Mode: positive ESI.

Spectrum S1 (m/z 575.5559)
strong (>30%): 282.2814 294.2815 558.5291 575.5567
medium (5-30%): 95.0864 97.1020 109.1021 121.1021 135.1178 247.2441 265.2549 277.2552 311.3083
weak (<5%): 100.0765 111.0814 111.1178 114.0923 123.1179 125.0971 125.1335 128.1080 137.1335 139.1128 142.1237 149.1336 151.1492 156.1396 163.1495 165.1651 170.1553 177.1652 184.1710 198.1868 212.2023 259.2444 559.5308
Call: Ion formula C37H71N2O2+; adduct and structure open. Estimated probability 0.97. Retention 66.6 min.
Peak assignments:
- 575.5567: C37H71N2O2+ precursor
- 558.5291: C37H68NO2+
- 311.3083: C19H39N2O+
- 294.2815: C19H36NO+
- 282.2814: C18H36NO+
- 277.2552: C19H33O+
- 265.2549: C18H33O+
- 247.2441: C18H31+
- 149.1336: C11H17+
- 135.1178: C10H15+
- 121.1021: C9H13+
- 111.1178: C8H15+
- 109.1021: C8H13+
- 97.1020: C7H13+
- 95.0864: C7H11+

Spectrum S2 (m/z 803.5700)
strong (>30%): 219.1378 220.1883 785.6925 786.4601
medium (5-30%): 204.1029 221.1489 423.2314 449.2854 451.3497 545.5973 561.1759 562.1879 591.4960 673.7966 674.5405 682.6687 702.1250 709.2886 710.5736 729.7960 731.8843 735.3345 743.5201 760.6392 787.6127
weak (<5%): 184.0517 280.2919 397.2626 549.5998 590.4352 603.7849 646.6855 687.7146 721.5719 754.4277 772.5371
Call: Not annotated. Retention 81.2 min.

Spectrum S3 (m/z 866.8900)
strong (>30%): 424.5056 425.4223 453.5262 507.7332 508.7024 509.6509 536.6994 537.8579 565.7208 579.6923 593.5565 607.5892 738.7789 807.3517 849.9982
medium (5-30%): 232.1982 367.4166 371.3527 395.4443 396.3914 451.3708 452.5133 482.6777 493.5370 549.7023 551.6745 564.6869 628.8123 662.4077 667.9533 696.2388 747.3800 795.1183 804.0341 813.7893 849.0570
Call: No annotation. Retention 78.0 min.

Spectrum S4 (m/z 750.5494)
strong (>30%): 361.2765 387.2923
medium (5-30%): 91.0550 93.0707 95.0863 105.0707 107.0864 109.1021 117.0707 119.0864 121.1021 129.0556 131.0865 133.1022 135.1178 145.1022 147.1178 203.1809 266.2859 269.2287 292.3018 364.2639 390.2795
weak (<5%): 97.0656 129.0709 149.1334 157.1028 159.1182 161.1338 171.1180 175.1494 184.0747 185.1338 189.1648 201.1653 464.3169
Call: Ion formula C43H77NO7P+; adduct and structure open. Likely class: Glycerophospholipids. Estimated probability 1.00. Retention 64.1 min.
Peak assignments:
- 390.2795: C20H41NO4P+
- 387.2923: C25H39O3+
- 364.2639: C18H39NO4P+
- 361.2765: C23H37O3+
- 292.3018: C20H38N+
- 269.2287: C20H29+
- 266.2859: C18H36N+
- 203.1809: C15H23+
- 175.1494: C13H19+
- 171.1180: C13H15+
- 161.1338: C12H17+
- 147.1178: C11H15+
- 145.1022: C11H13+
- 135.1178: C10H15+
- 133.1022: C10H13+
- 131.0865: C10H11+
- 129.0556: C6H9O3+
- 121.1021: C9H13+
- 119.0864: C9H11+
- 117.0707: C9H9+
- 109.1021: C8H13+
- 107.0864: C8H11+
- 105.0707: C8H9+
- 95.0863: C7H11+
- 93.0707: C7H9+
- 91.0550: C7H7+

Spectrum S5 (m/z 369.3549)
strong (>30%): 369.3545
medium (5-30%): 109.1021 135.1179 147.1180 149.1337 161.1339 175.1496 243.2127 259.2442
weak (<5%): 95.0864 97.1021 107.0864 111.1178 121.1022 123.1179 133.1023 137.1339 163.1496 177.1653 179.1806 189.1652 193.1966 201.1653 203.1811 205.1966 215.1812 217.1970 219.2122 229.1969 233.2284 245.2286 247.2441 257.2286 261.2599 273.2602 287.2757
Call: Ion formula C27H45+; adduct and structure open. Likely class: Steroids and steroid derivatives. Estimated probability 1.00. Retention 76.2 min.
Peak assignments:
- 369.3545: C27H45+ precursor
- 287.2757: C21H35+
- 273.2602: C20H33+
- 261.2599: C19H33+
- 259.2442: C19H31+
- 257.2286: C19H29+
- 247.2441: C18H31+
- 245.2286: C18H29+
- 243.2127: C18H27+
- 233.2284: C17H29+
- 229.1969: C17H25+
- 219.2122: C16H27+
- 217.1970: C16H25+
- 215.1812: C16H23+
- 205.1966: C15H25+
- 203.1811: C15H23+
- 201.1653: C15H21+
- 193.1966: C14H25+
- 189.1652: C14H21+
- 179.1806: C13H23+
- 177.1653: C13H21+
- 175.1496: C13H19+
- 163.1496: C12H19+
- 161.1339: C12H17+
- 149.1337: C11H17+
- 147.1180: C11H15+
- 137.1339: C10H17+
- 135.1179: C10H15+
- 133.1023: C10H13+
- 123.1179: C9H15+
- 121.1022: C9H13+
- 111.1178: C8H15+
- 109.1021: C8H13+
- 107.0864: C8H11+
- 97.1021: C7H13+
- 95.0864: C7H11+

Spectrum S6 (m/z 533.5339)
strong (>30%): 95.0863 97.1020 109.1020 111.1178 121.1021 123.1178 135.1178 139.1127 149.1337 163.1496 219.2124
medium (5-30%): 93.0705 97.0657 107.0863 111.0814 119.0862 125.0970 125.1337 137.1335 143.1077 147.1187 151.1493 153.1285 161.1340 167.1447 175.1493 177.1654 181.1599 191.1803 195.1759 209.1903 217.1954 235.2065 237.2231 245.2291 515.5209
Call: Best ion formula, uncertain: C36H69O2+. Estimated probability 0.79. Retention 72.9 min.
Peak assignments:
- 515.5209: C36H67O+
- 245.2291: C18H29+
- 237.2231: C16H29O+
- 219.2124: C16H27+
- 195.1759: C13H23O+
- 191.1803: C14H23+
- 181.1599: C12H21O+
- 177.1654: C13H21+
- 175.1493: C13H19+
- 167.1447: C11H19O+
- 163.1496: C12H19+
- 161.1340: C12H17+
- 153.1285: C10H17O+
- 151.1493: C11H19+
- 149.1337: C11H17+
- 147.1187: C11H15+
- 143.1077: C8H15O2+
- 139.1127: C9H15O+
- 137.1335: C10H17+
- 135.1178: C10H15+
- 125.1337: C9H17+
- 125.0970: C8H13O+
- 123.1178: C9H15+
- 121.1021: C9H13+
- 119.0862: C9H11+
- 111.1178: C8H15+
- 111.0814: C7H11O+
- 109.1020: C8H13+
- 107.0863: C8H11+
- 97.1020: C7H13+
- 97.0657: C6H9O+
- 95.0863: C7H11+
- 93.0705: C7H9+

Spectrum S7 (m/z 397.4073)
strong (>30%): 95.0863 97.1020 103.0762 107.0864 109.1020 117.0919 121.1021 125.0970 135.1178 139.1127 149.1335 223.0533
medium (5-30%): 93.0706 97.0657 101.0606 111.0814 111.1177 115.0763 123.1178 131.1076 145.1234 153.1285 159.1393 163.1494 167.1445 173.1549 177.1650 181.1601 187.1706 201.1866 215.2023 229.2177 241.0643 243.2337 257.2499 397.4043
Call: Likely formula C26H52O2 ([M+H]+, ion C26H53O2+). Likely class: Fatty Acyls. Estimated probability 0.85. Retention 67.5 min.
Candidates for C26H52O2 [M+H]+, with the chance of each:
- Methyl pentacosanoate, CCCCCCCCCCCCCCCCCCCCCCCCC(=O)OC 11%
- Ethyl tetracosanoate, CCCCCCCCCCCCCCCCCCCCCCCC(=O)OCC 4%
- octyl octadecanoate, CCCCCCCCCCCCCCCCCC(=O)OCCCCCCCC 3%
- other 82%
Peak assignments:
- 397.4043: C26H53O2+ precursor
- 257.2499: C16H33O2+
- 243.2337: C15H31O2+
- 229.2177: C14H29O2+
- 215.2023: C13H27O2+
- 201.1866: C12H25O2+
- 187.1706: C11H23O2+
- 181.1601: C12H21O+
- 177.1650: C13H21+
- 173.1549: C10H21O2+
- 167.1445: C11H19O+
- 163.1494: C12H19+
- 159.1393: C9H19O2+
- 153.1285: C10H17O+
- 149.1335: C11H17+
- 145.1234: C8H17O2+
- 139.1127: C9H15O+
- 135.1178: C10H15+
- 131.1076: C7H15O2+
- 125.0970: C8H13O+
- 123.1178: C9H15+
- 121.1021: C9H13+
- 117.0919: C6H13O2+
- 115.0763: C6H11O2+
- 111.1177: C8H15+
- 111.0814: C7H11O+
- 109.1020: C8H13+
- 107.0864: C8H11+
- 103.0762: C5H11O2+
- 101.0606: C5H9O2+
- 97.1020: C7H13+
- 97.0657: C6H9O+
- 95.0863: C7H11+
- 93.0706: C7H9+

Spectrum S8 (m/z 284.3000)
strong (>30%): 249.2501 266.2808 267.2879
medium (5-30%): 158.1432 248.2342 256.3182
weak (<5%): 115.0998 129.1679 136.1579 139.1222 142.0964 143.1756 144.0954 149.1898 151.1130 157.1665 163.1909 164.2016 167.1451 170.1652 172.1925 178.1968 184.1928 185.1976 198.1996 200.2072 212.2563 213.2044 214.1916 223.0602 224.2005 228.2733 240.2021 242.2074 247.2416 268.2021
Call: No confident match or formula. Retention 73.0 min.

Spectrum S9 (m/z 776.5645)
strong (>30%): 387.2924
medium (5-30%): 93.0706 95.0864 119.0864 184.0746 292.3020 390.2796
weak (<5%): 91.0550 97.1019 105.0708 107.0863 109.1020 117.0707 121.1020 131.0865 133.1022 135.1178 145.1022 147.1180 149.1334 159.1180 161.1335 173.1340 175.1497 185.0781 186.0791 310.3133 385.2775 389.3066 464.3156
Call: Ion formula C45H79NO7P+; adduct and structure open. Likely class: Glycerophospholipids. Estimated probability 1.00. Retention 63.9 min.
Peak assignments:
- 390.2796: C20H41NO4P+
- 387.2924: C25H39O3+
- 292.3020: C20H38N+
- 184.0746: C5H15NO4P+
- 133.1022: C10H13+
- 121.1020: C9H13+
- 119.0864: C9H11+
- 107.0863: C8H11+
- 95.0864: C7H11+
- 93.0706: C7H9+
- 91.0550: C7H7+

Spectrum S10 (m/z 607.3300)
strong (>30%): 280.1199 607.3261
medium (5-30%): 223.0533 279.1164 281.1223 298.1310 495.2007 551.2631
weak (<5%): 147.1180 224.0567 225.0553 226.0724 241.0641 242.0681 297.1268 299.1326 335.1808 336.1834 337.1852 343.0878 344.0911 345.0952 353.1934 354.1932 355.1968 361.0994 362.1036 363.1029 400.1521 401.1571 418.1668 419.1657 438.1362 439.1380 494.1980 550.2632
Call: No annotation. Retention 64.7 min.

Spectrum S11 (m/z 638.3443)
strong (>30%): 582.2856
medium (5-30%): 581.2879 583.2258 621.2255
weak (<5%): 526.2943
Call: Formula C37H41F2N7O ([M+H]+), rings plus double bonds: 20. No structure assigned. Retention 85.3 min.
Peak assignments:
- 582.2856: C33H34F2N7O+
- 581.2879: C34H35F2N6O+

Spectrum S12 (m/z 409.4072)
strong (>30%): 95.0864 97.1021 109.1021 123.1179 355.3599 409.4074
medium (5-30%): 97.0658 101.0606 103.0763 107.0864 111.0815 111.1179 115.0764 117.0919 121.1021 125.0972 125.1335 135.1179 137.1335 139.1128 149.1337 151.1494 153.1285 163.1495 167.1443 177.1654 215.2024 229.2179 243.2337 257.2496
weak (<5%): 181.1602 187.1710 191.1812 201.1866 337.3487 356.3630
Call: C27H53O2+ fits the precursor and fragments; [M+H]+ of C27H52O2. Structure not assigned. Retention 64.2 min.
Peak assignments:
- 409.4074: C27H53O2+ precursor
- 355.3599: C23H47O2+
- 337.3487: C23H45O+
- 257.2496: C16H33O2+
- 243.2337: C15H31O2+
- 229.2179: C14H29O2+
- 215.2024: C13H27O2+
- 201.1866: C12H25O2+
- 191.1812: C14H23+
- 187.1710: C11H23O2+
- 181.1602: C12H21O+
- 177.1654: C13H21+
- 167.1443: C11H19O+
- 163.1495: C12H19+
- 153.1285: C10H17O+
- 151.1494: C11H19+
- 149.1337: C11H17+
- 139.1128: C9H15O+
- 137.1335: C10H17+
- 135.1179: C10H15+
- 125.1335: C9H17+
- 125.0972: C8H13O+
- 123.1179: C9H15+
- 121.1021: C9H13+
- 117.0919: C6H13O2+
- 115.0764: C6H11O2+
- 111.1179: C8H15+
- 111.0815: C7H11O+
- 109.1021: C8H13+
- 107.0864: C8H11+
- 103.0763: C5H11O2+
- 101.0606: C5H9O2+
- 97.1021: C7H13+
- 97.0658: C6H9O+
- 95.0864: C7H11+

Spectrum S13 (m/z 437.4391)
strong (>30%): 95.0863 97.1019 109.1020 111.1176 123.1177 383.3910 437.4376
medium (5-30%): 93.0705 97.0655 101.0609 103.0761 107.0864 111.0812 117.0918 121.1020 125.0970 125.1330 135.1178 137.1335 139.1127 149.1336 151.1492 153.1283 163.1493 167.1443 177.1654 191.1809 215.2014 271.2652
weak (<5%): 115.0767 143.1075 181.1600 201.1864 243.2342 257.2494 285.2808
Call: Precursor ion composition C29H57O2+; no structure assigned. Retention 66.7 min.
Peak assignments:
- 437.4376: C29H57O2+ precursor
- 383.3910: C25H51O2+
- 285.2808: C18H37O2+
- 271.2652: C17H35O2+
- 257.2494: C16H33O2+
- 243.2342: C15H31O2+
- 215.2014: C13H27O2+
- 201.1864: C12H25O2+
- 191.1809: C14H23+
- 181.1600: C12H21O+
- 177.1654: C13H21+
- 167.1443: C11H19O+
- 163.1493: C12H19+
- 153.1283: C10H17O+
- 151.1492: C11H19+
- 149.1336: C11H17+
- 143.1075: C8H15O2+
- 139.1127: C9H15O+
- 137.1335: C10H17+
- 135.1178: C10H15+
- 125.1330: C9H17+
- 125.0970: C8H13O+
- 123.1177: C9H15+
- 121.1020: C9H13+
- 117.0918: C6H13O2+
- 115.0767: C6H11O2+
- 111.1176: C8H15+
- 111.0812: C7H11O+
- 109.1020: C8H13+
- 107.0864: C8H11+
- 103.0761: C5H11O2+
- 101.0609: C5H9O2+
- 97.1019: C7H13+
- 97.0655: C6H9O+
- 95.0863: C7H11+
- 93.0705: C7H9+

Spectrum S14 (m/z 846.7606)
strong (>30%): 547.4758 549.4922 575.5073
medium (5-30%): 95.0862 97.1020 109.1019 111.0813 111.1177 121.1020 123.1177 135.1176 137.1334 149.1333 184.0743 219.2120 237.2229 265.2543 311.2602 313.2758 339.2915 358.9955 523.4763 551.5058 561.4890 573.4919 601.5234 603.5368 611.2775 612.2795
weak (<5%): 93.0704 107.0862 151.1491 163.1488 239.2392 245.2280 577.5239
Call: Level 3: TG 50:3 | C53H96O6 | [M+NH4]+. Retention 73.7 min.
Peak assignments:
- 601.5234: C39H69O4+
- 577.5239: C37H69O4+
- 575.5073: C37H67O4+
- 573.4919: C37H65O4+
- 551.5058: C35H67O4+
- 549.4922: C35H65O4+
- 547.4758: C35H63O4+
- 523.4763: C33H63O4+
- 339.2915: C21H39O3+
- 313.2758: C19H37O3+
- 311.2602: C19H35O3+
- 265.2543: C18H33O+
- 237.2229: C16H29O+
- 219.2120: C16H27+
- 163.1488: C12H19+
- 149.1333: C11H17+
- 137.1334: C10H17+
- 135.1176: C10H15+
- 123.1177: C9H15+
- 121.1020: C9H13+
- 111.1177: C8H15+
- 111.0813: C7H11O+
- 109.1019: C8H13+
- 107.0862: C8H11+
- 97.1020: C7H13+
- 95.0862: C7H11+

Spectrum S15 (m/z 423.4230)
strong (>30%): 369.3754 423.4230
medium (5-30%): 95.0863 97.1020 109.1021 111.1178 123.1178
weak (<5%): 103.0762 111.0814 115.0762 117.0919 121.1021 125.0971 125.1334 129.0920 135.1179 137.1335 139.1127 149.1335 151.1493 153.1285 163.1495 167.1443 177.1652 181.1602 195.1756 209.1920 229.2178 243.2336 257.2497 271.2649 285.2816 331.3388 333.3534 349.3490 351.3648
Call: Level 4: C28H54O2 | [M+H]+. Retention 65.4 min.
Peak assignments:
- 423.4230: C28H55O2+ precursor
- 369.3754: C24H49O2+
- 351.3648: C24H47O+
- 167.1443: C11H19O+
- 153.1285: C10H17O+
- 149.1335: C11H17+
- 139.1127: C9H15O+
- 137.1335: C10H17+
- 135.1179: C10H15+
- 125.1334: C9H17+
- 123.1178: C9H15+
- 111.1178: C8H15+
- 109.1021: C8H13+
- 103.0762: C5H11O2+
- 97.1020: C7H13+
- 95.0863: C7H11+

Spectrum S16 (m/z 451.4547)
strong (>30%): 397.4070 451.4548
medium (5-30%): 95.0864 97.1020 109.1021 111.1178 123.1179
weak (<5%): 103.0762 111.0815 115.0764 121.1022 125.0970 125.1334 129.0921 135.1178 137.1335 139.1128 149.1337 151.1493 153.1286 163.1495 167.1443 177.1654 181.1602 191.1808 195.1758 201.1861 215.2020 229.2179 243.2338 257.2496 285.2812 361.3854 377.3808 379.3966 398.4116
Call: Best ion formula, uncertain: C30H59O2+. This ion alone may not settle the call. Estimated probability 0.66. Retention 67.4 min.
Peak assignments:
- 451.4548: C30H59O2+ precursor
- 397.4070: C26H53O2+
- 379.3966: C26H51O+
- 377.3808: C26H49O+
- 163.1495: C12H19+
- 153.1286: C10H17O+
- 149.1337: C11H17+
- 139.1128: C9H15O+
- 137.1335: C10H17+
- 135.1178: C10H15+
- 125.1334: C9H17+
- 125.0970: C8H13O+
- 123.1179: C9H15+
- 111.1178: C8H15+
- 109.1021: C8H13+
- 103.0762: C5H11O2+
- 97.1020: C7H13+
- 95.0864: C7H11+

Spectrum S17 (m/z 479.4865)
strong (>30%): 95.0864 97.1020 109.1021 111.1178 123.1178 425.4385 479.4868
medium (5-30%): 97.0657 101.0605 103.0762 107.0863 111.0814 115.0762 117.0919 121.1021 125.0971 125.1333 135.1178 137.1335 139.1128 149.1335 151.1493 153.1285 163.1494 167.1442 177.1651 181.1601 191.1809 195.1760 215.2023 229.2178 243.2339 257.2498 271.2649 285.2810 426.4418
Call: Best ion formula, uncertain: C32H63O2+. Estimated probability 0.58. Retention 69.1 min.
Peak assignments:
- 479.4868: C32H63O2+ precursor
- 425.4385: C28H57O2+
- 285.2810: C18H37O2+
- 271.2649: C17H35O2+
- 257.2498: C16H33O2+
- 243.2339: C15H31O2+
- 229.2178: C14H29O2+
- 215.2023: C13H27O2+
- 195.1760: C13H23O+
- 191.1809: C14H23+
- 181.1601: C12H21O+
- 177.1651: C13H21+
- 167.1442: C11H19O+
- 163.1494: C12H19+
- 153.1285: C10H17O+
- 151.1493: C11H19+
- 149.1335: C11H17+
- 139.1128: C9H15O+
- 137.1335: C10H17+
- 135.1178: C10H15+
- 125.1333: C9H17+
- 125.0971: C8H13O+
- 123.1178: C9H15+
- 121.1021: C9H13+
- 117.0919: C6H13O2+
- 115.0762: C6H11O2+
- 111.1178: C8H15+
- 111.0814: C7H11O+
- 109.1021: C8H13+
- 107.0863: C8H11+
- 103.0762: C5H11O2+
- 101.0605: C5H9O2+
- 97.1020: C7H13+
- 97.0657: C6H9O+
- 95.0864: C7H11+

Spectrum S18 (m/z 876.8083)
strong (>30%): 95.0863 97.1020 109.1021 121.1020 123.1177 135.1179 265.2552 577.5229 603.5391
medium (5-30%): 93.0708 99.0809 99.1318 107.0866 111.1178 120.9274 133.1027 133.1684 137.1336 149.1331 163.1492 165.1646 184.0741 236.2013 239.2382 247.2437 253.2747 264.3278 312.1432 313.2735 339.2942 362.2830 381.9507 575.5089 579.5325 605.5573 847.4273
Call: Lipid: TG 52:2 (C55H102O6, [M+NH4]+). Retention 71.4 min.
Peak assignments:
- 605.5573: C39H73O4+
- 603.5391: C39H71O4+
- 577.5229: C37H69O4+
- 575.5089: C37H67O4+
- 265.2552: C18H33O+
- 247.2437: C18H31+
- 239.2382: C16H31O+
- 165.1646: C12H21+
- 163.1492: C12H19+
- 149.1331: C11H17+
- 137.1336: C10H17+
- 135.1179: C10H15+
- 133.1027: C10H13+
- 123.1177: C9H15+
- 121.1020: C9H13+
- 111.1178: C8H15+
- 109.1021: C8H13+
- 107.0866: C8H11+
- 99.0809: C6H11O+
- 97.1020: C7H13+
- 95.0863: C7H11+
- 93.0708: C7H9+

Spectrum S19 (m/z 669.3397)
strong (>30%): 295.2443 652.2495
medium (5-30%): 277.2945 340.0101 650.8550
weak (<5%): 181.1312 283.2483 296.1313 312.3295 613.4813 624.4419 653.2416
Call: Unassigned. Retention 63.9 min.

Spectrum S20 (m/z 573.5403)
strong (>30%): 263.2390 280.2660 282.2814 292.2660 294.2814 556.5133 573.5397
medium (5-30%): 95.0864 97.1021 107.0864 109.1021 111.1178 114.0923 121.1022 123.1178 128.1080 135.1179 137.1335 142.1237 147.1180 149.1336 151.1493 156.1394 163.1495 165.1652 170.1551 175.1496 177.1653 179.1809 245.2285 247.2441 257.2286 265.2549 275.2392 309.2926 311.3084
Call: Ion formula C37H69N2O2+; adduct and structure open. Likely class: Fatty Acyls. Estimated probability 0.93. Retention 65.2 min.
Peak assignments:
- 573.5397: C37H69N2O2+ precursor
- 556.5133: C37H66NO2+
- 311.3084: C19H39N2O+
- 309.2926: C19H37N2O+
- 294.2814: C19H36NO+
- 292.2660: C19H34NO+
- 282.2814: C18H36NO+
- 280.2660: C18H34NO+
- 275.2392: C19H31O+
- 265.2549: C18H33O+
- 263.2390: C18H31O+
- 257.2286: C19H29+
- 247.2441: C18H31+
- 245.2285: C18H29+
- 179.1809: C13H23+
- 177.1653: C13H21+
- 175.1496: C13H19+
- 170.1551: C10H20NO+
- 165.1652: C12H21+
- 163.1495: C12H19+
- 156.1394: C9H18NO+
- 151.1493: C11H19+
- 149.1336: C11H17+
- 147.1180: C11H15+
- 142.1237: C8H16NO+
- 137.1335: C10H17+
- 135.1179: C10H15+
- 128.1080: C7H14NO+
- 123.1178: C9H15+
- 121.1022: C9H13+
- 114.0923: C6H12NO+
- 111.1178: C8H15+
- 109.1021: C8H13+
- 107.0864: C8H11+
- 97.1021: C7H13+
- 95.0864: C7H11+

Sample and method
Species: Mus musculus
Mass spectrometer: LTQ Orbitrap Velos
Study design: Lipidomics of mouse dendritic cells infected with wild-type West Nile virus (NY strain), compared with mock-inoculated and untreated cells. Cells were sampled over a time course from 0 to 24 hours with two biological replicates per condition.
Preparation in this study: Lipid extraction from about 2x10^5 dendritic cells; LC-MS in positive ion mode on an LTQ Orbitrap Velos.
This injection: material: dendritic cells; time: 8 h; method: lipidomics, positive mode, LTQ Orbitrap Velos; treatment: West Nile virus wild type (WNV-NY)
Study: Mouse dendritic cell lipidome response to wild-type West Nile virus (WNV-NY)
